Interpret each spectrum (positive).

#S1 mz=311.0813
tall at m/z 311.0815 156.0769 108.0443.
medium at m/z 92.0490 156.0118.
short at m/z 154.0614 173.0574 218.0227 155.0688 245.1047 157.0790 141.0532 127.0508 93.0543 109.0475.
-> Neutral formula C12H14N4O4S ([M+H]+); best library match Sulfadimethoxine, SMILES COc1cc(NS(=O)(=O)c2ccc(N)cc2)nc(OC)n1. Could also be Sulfadoxine (COc1ncnc(NS(=O)(=O)c2ccc(N)cc2)c1OC). (Benzenoids > Benzene and substituted derivatives). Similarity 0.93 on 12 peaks. RT 6.1 min.
Peaks: 92.0490 C6H6N+; 108.0443 C6H6NO+; 127.0508 C5H7N2O2+; 154.0614 C6H8N3O2+; 156.0118 C6H6NO2S+; 156.0769 C6H10N3O2+; 218.0227 C6H8N3O4S+ loss of C6H7N; 311.0815 precursor

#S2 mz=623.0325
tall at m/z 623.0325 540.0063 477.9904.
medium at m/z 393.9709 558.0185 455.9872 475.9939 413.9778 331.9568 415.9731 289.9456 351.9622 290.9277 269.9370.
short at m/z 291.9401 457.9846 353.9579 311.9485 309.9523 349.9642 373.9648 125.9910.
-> Unknown. RT 6.4 min.

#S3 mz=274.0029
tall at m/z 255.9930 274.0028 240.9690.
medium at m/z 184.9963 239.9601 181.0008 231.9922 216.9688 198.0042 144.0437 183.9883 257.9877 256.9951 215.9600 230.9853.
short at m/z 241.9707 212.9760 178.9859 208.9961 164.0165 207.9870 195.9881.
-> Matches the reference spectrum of 7-hydroxy-5,8-bis(methylsulanyl)-4H-1,4-benzothiazin-3-one. Formula C10H11NO2S3, ion [M+H]+, structure CSc1cc(O)c(SC)c2c1NC(=O)CS2. RT 6.5 min.
Peaks: 164.0165 C8H6NOS+; 181.0008 C8H7NS2+•; 183.9883 C7H6NOS2+ loss of C3H6OS; 184.9963 C7H7NOS2+•; 195.9881 C8H6NOS2+ loss of C2H6OS; 198.0042 C8H8NOS2+ loss of C2H4OS; 207.9870 C9H6NOS2+ loss of CH6OS; 215.9600 C7H6NOS3+ loss of C3H6O; 216.9688 C7H7NOS3+•; 231.9922 C8H10NOS3+ loss of C2H2O; 239.9601 C9H6NOS3+ loss of CH6O; 240.9690 C9H7NOS3+•; 274.0028 precursor

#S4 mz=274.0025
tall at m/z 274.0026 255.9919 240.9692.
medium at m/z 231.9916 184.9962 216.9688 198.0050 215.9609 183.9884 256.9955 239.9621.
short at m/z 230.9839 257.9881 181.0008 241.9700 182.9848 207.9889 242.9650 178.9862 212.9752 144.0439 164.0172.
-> 7-hydroxy-5,8-bis(methylsulanyl)-4H-1,4-benzothiazin-3-one, C10H11NO2S3, [M+H]+, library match (level 2). SMILES CSc1cc(O)c(SC)c2c1NC(=O)CS2. Compound class: Organoheterocyclic compounds > Benzothiazines. RT 6.6 min.
Peaks: 181.0008 C8H7NS2+•; 183.9884 C7H6NOS2+ loss of C3H6OS; 184.9962 C7H7NOS2+•; 207.9889 C9H6NOS2+ loss of CH6OS; 215.9609 C7H6NOS3+ loss of C3H6O; 216.9688 C7H7NOS3+•; 230.9839 C8H9NOS3+•; 231.9916 C8H10NOS3+ loss of C2H2O; 240.9692 C9H7NOS3+•; 255.9919 C10H10NOS3+ loss of H2O; 274.0026 precursor

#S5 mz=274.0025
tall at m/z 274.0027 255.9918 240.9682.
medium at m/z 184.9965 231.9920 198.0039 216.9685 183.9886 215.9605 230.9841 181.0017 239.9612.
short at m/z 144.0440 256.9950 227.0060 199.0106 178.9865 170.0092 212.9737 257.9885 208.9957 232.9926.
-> Level 2: 7-hydroxy-5,8-bis(methylsulanyl)-4H-1,4-benzothiazin-3-one | C10H11NO2S3 | [M+H]+ | CSc1cc(O)c(SC)c2c1NC(=O)CS2 A positional isomer or stereoisomer could give the same spectrum. RT 6.6 min.
Peaks: 170.0092 C7H8NS2+; 181.0017 C8H7NS2+•; 183.9886 C7H6NOS2+ loss of C3H6OS; 184.9965 C7H7NOS2+•; 198.0039 C8H8NOS2+ loss of C2H4OS; 199.0106 C8H9NOS2+•; 212.9737 C8H7NS3+•; 215.9605 C7H6NOS3+ loss of C3H6O; 216.9685 C7H7NOS3+•; 227.0060 C9H9NO2S2+•; 230.9841 C8H9NOS3+•; 231.9920 C8H10NOS3+ loss of C2H2O; 239.9612 C9H6NOS3+ loss of CH6O; 240.9682 C9H7NOS3+•; 255.9918 C10H10NOS3+ loss of H2O; 274.0027 precursor

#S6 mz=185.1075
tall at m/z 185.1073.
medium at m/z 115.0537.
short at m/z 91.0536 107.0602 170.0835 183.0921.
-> Likely formula C12H12N2 ([M+H]+, ion C12H13N2+). RT 6.8 min.
Peaks: 91.0536 C7H7+ loss of C5H6N2; 107.0602 C6H7N2+ loss of C6H6; 115.0537 C9H7+ loss of C3H6N2; 170.0835 C11H10N2+•; 185.1073 precursor

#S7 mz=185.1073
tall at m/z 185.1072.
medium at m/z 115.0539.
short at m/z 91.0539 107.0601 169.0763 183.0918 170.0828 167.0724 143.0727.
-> Likely formula C12H12N2 ([M+H]+, ion C12H13N2+). RT 6.8 min.
Ranked candidates for C12H12N2 [M+H]+: 0.20 2-benzyl-5-methylpyrazine, Cc1cnc(Cc2ccccc2)cn1; 0.16 2-benzyl-3-methylpyrazine, Cc1nccnc1Cc1ccccc1; 0.03 2-benzyl-6-methylpyrazine, Cc1cncc(Cc2ccccc2)n1; 0.61 none of these
Peaks: 91.0539 C7H7+ loss of C5H6N2; 107.0601 C6H7N2+ loss of C6H6; 115.0539 C9H7+ loss of C3H6N2; 143.0727 C10H9N+•; 167.0724 C12H9N+•; 169.0763 C11H9N2+ loss of CH4; 170.0828 C11H10N2+•; 185.1072 precursor

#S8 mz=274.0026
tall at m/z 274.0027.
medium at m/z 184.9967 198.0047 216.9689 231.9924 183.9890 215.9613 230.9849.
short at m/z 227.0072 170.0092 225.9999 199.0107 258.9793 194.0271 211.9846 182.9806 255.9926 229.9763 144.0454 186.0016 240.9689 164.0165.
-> [M+H]+ of C10H11NO2S3. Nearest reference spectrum 7-hydroxy-5,8-bis(methylsulanyl)-4H-1,4-benzothiazin-3-one, CSc1cc(O)c(SC)c2c1NC(=O)CS2; the fit is partial, so an isomer is as likely. RT 6.8 min.
Peaks: 164.0165 C8H6NOS+; 170.0092 C7H8NS2+; 182.9806 C7H5NOS2+•; 183.9890 C7H6NOS2+ loss of C3H6OS; 184.9967 C7H7NOS2+•; 194.0271 C9H8NO2S+ loss of CH4S2; 198.0047 C8H8NOS2+ loss of C2H4OS; 215.9613 C7H6NOS3+ loss of C3H6O; 216.9689 C7H7NOS3+•; 227.0072 C9H9NO2S2+•; 229.9763 C8H8NOS3+ loss of C2H4O; 231.9924 C8H10NOS3+ loss of C2H2O; 240.9689 C9H7NOS3+•; 255.9926 C10H10NOS3+ loss of H2O; 258.9793 C9H9NO2S3+•; 274.0027 precursor

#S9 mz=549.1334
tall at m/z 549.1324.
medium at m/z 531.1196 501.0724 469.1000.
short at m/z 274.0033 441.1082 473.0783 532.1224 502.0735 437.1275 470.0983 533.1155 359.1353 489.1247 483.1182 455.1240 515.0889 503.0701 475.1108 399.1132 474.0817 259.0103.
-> Ion C27H15F2N10O2+; neutral C27H14F2N10O2, RDBE 25; structure open. RT 6.8 min.
Peaks: 437.1275 C23H14FN8O+; 489.1247 C26H13F2N9+•; 531.1196 C27H13F2N10O+ loss of H2O; 533.1155 C27H13F2N9O2+•; 549.1324 precursor

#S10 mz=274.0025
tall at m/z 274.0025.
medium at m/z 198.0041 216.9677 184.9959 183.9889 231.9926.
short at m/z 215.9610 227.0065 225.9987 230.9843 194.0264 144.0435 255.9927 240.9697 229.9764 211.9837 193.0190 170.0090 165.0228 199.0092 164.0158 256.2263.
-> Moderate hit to 7-hydroxy-5,8-bis(methylsulanyl)-4H-1,4-benzothiazin-3-one, CSc1cc(O)c(SC)c2c1NC(=O)CS2; C10H11NO2S3 as [M+H]+. The formula is firmer than the structure. (Organoheterocyclic compounds / Benzothiazines). RT 6.8 min.
Peaks: 164.0158 C8H6NOS+; 170.0090 C7H8NS2+; 183.9889 C7H6NOS2+ loss of C3H6OS; 184.9959 C7H7NOS2+•; 193.0190 C9H7NO2S+•; 194.0264 C9H8NO2S+ loss of CH4S2; 198.0041 C8H8NOS2+ loss of C2H4OS; 211.9837 C8H6NO2S2+ loss of C2H6S; 215.9610 C7H6NOS3+ loss of C3H6O; 216.9677 C7H7NOS3+•; 225.9987 C9H8NO2S2+ loss of CH4S; 227.0065 C9H9NO2S2+•; 229.9764 C8H8NOS3+ loss of C2H4O; 230.9843 C8H9NOS3+•; 231.9926 C8H10NOS3+ loss of C2H2O; 255.9927 C10H10NOS3+ loss of H2O; 274.0025 precursor

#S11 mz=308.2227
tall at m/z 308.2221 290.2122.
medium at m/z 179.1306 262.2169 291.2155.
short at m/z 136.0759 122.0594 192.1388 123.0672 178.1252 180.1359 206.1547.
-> Likely formula C18H29NO3 ([M+H]+, ion C18H30NO3+). Likely class: Pyridines and derivatives. RT 7.0 min.
Peaks: 122.0594 C7H8NO+; 136.0759 C8H10NO+; 179.1306 C11H17NO+•; 192.1388 C12H18NO+; 262.2169 C17H28NO+ loss of CH2O2; 290.2122 C18H28NO2+ loss of H2O; 308.2221 precursor

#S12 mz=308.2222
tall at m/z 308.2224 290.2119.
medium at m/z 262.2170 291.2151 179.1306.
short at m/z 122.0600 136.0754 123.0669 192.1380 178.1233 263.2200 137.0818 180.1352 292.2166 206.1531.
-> Likely formula C18H29NO3 ([M+H]+, ion C18H30NO3+). Likely class: Pyridines and derivatives. RT 7.0 min.
Peaks: 122.0600 C7H8NO+; 136.0754 C8H10NO+; 178.1233 C11H16NO+; 179.1306 C11H17NO+•; 192.1380 C12H18NO+; 262.2170 C17H28NO+ loss of CH2O2; 290.2119 C18H28NO2+ loss of H2O; 308.2224 precursor

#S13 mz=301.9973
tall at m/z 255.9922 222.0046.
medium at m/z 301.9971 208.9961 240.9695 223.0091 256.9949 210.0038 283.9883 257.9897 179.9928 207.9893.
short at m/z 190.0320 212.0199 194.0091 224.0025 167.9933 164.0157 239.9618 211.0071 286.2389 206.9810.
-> Likely formula C11H11NO3S3 ([M+H]+, ion C11H12NO3S3+). RT 7.0 min.
Peaks: 164.0157 C8H6NOS+; 167.9933 C7H6NS2+; 179.9928 C8H6NS2+; 190.0320 C10H8NOS+; 194.0091 C9H8NS2+; 208.9961 C9H7NOS2+•; 210.0038 C9H8NOS2+ loss of C2H4O2S; 212.0199 C9H10NOS2+ loss of C2H2O2S; 222.0046 C10H8NOS2+ loss of CH4O2S; 255.9922 C10H10NOS3+ loss of CH2O2; 301.9971 precursor

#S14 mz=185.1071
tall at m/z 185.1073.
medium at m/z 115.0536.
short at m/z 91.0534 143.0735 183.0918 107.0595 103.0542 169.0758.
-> Likely formula C12H12N2 ([M+H]+, ion C12H13N2+). RT 7.0 min.
Ranked candidates for C12H12N2 [M+H]+: 0.20 2-benzyl-5-methylpyrazine, Cc1cnc(Cc2ccccc2)cn1; 0.16 2-benzyl-3-methylpyrazine, Cc1nccnc1Cc1ccccc1; 0.03 2-benzyl-6-methylpyrazine, Cc1cncc(Cc2ccccc2)n1; 0.61 none of these
Peaks: 91.0534 C7H7+ loss of C5H6N2; 103.0542 C8H7+ loss of C4H6N2; 107.0595 C6H7N2+ loss of C6H6; 115.0536 C9H7+ loss of C3H6N2; 143.0735 C10H9N+•; 169.0758 C11H9N2+ loss of CH4; 185.1073 precursor

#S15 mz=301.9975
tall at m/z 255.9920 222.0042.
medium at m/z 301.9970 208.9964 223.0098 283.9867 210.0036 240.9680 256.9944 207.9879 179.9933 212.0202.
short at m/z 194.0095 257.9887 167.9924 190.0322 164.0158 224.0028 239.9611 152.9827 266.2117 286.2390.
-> Likely formula C11H11NO3S3 ([M+H]+, ion C11H12NO3S3+). RT 7.1 min.
Peaks: 164.0158 C8H6NOS+; 167.9924 C7H6NS2+; 179.9933 C8H6NS2+; 190.0322 C10H8NOS+; 194.0095 C9H8NS2+; 207.9879 C9H6NOS2+ loss of C2H6O2S; 208.9964 C9H7NOS2+•; 210.0036 C9H8NOS2+ loss of C2H4O2S; 212.0202 C9H10NOS2+ loss of C2H2O2S; 222.0042 C10H8NOS2+ loss of CH4O2S; 239.9611 C9H6NOS3+ loss of C2H6O2; 240.9680 C9H7NOS3+•; 255.9920 C10H10NOS3+ loss of CH2O2; 283.9867 C11H10NO2S3+ loss of H2O; 301.9970 precursor

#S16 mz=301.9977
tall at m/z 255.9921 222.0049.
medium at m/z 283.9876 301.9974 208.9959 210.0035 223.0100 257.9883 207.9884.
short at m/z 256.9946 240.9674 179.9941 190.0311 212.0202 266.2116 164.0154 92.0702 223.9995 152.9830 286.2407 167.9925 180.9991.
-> Likely formula C11H11NO3S3 ([M+H]+, ion C11H12NO3S3+). RT 7.1 min.
Peaks: 164.0154 C8H6NOS+; 179.9941 C8H6NS2+; 190.0311 C10H8NOS+; 207.9884 C9H6NOS2+ loss of C2H6O2S; 208.9959 C9H7NOS2+•; 210.0035 C9H8NOS2+ loss of C2H4O2S; 212.0202 C9H10NOS2+ loss of C2H2O2S; 222.0049 C10H8NOS2+ loss of CH4O2S; 255.9921 C10H10NOS3+ loss of CH2O2; 283.9876 C11H10NO2S3+ loss of H2O; 301.9974 precursor

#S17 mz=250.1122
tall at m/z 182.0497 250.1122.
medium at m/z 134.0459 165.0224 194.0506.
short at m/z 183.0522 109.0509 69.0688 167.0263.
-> Likely formula C11H15N5S ([M+H]+, ion C11H16N5S+). RT 7.2 min.
Ranked candidates for C11H15N5S [M+H]+: 0.34 N-(3-methylbut-2-enyl)-2-methylsulfanyl-7H-purin-6-amine, CSc1nc(NCC=C(C)C)c2[nH]cnc2n1; 0.66 none of these
Peaks: 134.0459 C5H4N5+; 165.0224 C6H5N4S+ loss of C5H11N; 182.0497 C6H8N5S+ loss of C5H8; 250.1122 precursor

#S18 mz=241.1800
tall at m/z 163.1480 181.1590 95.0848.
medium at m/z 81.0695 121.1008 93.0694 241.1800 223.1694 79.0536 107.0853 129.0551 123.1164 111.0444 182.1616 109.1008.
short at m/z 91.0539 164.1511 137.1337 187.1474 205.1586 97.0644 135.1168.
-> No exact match. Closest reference: FA 12:1;O ([M+H]+ 215.1642), shifted by +26.0157 (+C2H2). Ion C14H25O3+, neutral C14H24O3. The link is tentative. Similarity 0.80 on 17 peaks. RT 7.2 min.
Peaks: 79.0536 C6H7+; 81.0695 C6H9+; 91.0539 C7H7+; 93.0694 C7H9+; 95.0848 C7H11+; 97.0644 C6H9O+; 107.0853 C8H11+; 109.1008 C8H13+; 121.1008 C9H13+; 123.1164 C9H15+; 135.1168 C10H15+; 163.1480 C12H19+ loss of C2H6O3; 181.1590 C12H21O+ loss of C2H4O2; 187.1474 C14H19+ loss of 3 H2O; 205.1586 C14H21O+ loss of 2 H2O; 223.1694 C14H23O2+ loss of H2O; 241.1800 precursor

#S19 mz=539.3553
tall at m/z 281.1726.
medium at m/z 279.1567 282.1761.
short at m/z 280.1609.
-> Composition C28H52NaO8+; not identified further. RT 7.2 min.

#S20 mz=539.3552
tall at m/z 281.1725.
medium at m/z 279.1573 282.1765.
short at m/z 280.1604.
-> Composition C28H52NaO8+; not identified further. RT 7.3 min.

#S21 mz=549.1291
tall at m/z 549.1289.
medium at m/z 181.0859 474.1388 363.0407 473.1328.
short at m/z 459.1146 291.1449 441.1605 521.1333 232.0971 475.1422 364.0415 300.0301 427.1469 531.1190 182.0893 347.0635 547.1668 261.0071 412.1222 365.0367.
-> Formula C21H18F2N8O8 ([M+H]+), rings plus double bonds: 16. No structure assigned. RT 7.4 min.
Peaks: 427.1469 C18H19N8O5+; 474.1388 C19H19FN8O6+•; 521.1333 C20H19F2N8O7+ loss of CO; 531.1190 C21H17F2N8O7+ loss of H2O; 549.1289 precursor

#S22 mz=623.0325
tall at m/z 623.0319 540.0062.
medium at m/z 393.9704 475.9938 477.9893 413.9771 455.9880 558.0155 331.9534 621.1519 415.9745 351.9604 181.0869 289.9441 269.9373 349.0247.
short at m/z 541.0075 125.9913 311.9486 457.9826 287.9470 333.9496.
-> No annotation. RT 7.6 min.

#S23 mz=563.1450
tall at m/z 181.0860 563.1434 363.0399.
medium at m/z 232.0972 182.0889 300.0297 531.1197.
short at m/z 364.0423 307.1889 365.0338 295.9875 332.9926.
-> Unassigned. RT 8.3 min.

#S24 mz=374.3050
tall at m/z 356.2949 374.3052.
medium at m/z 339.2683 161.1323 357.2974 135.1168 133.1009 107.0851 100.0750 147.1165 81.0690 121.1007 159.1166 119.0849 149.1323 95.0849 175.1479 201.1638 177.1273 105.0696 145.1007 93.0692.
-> Level 3: related to the [M+H-H2O]+ ion of ChenoDeoxyCholic acid, CC(CCC(=O)O)C1CCC2C3C(O)CC4CC(O)CCC4(C)C3CCC12C, with +HN -O (-0.9840 Da). That gives C24H40NO2+. Suggests O replaced by NH (such as acid to amide). The scaffold is a hypothesis. RT 8.4 min.
Peaks: 81.0690 C6H9+; 93.0692 C7H9+; 95.0849 C7H11+; 100.0750 C5H10NO+; 105.0696 C8H9+; 107.0851 C8H11+; 119.0849 C9H11+; 121.1007 C9H13+; 133.1009 C10H13+; 135.1168 C10H15+; 145.1007 C11H13+; 147.1165 C11H15+; 149.1323 C11H17+; 159.1166 C12H15+; 161.1323 C12H17+; 175.1479 C13H19+; 177.1273 C12H17O+; 201.1638 C15H21+; 339.2683 C24H35O+ loss of H2O + NH3; 356.2949 C24H38NO+ loss of H2O; 374.3052 precursor

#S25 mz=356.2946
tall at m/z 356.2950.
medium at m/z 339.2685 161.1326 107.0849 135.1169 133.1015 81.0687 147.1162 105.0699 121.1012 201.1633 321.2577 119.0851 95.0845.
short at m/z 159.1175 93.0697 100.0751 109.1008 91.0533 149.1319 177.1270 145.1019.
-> Composition C24H38NO+; not identified further. Likely class: Steroids and steroid derivatives. RT 8.4 min.
Peaks: 81.0687 C6H9+; 91.0533 C7H7+; 93.0697 C7H9+; 95.0845 C7H11+; 100.0751 C5H10NO+; 105.0699 C8H9+; 107.0849 C8H11+; 109.1008 C8H13+; 119.0851 C9H11+; 121.1012 C9H13+; 133.1015 C10H13+; 135.1169 C10H15+; 147.1162 C11H15+; 149.1319 C11H17+; 161.1326 C12H17+; 177.1270 C12H17O+; 201.1633 C15H21+; 321.2577 C24H33+ loss of H2O + NH3; 339.2685 C24H35O+ loss of NH3; 356.2950 precursor

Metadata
Organism or sample type: Burkholderia cenocepacia
Instrument: impact II
Run details: strain: J2315; medium: synthetic CF sputum medium (SCFM2); method: positive mode, impact II; genotype: wild type
Title: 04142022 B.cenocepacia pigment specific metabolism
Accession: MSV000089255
